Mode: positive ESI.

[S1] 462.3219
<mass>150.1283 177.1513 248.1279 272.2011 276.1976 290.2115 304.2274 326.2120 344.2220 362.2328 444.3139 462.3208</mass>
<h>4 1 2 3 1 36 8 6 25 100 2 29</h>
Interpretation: Ion C27H44NO5+; neutral C27H43NO5, RDBE 7; structure open. Observed at 457 s.
Assigned peaks: 290.2115 = C18H28NO2+; 304.2274 = C19H30NO2+; 344.2220 = C21H30NO3+; 362.2328 = C21H32NO4+; 462.3208 = C27H44NO5+ precursor

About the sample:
Organism: Mus musculus
Mass spectrometer: Q Exactive
Preparation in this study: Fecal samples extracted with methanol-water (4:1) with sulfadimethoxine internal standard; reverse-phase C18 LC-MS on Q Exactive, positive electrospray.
Time: day 75
Treatment: iron-enriched diet (0.6% Fe)
Method: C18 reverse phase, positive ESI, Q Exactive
Extract: methanol-water (4:1)
Material: feces
Health: healthy
Data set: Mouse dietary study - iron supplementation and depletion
Tags: Dietary study, iron, metals
MassIVE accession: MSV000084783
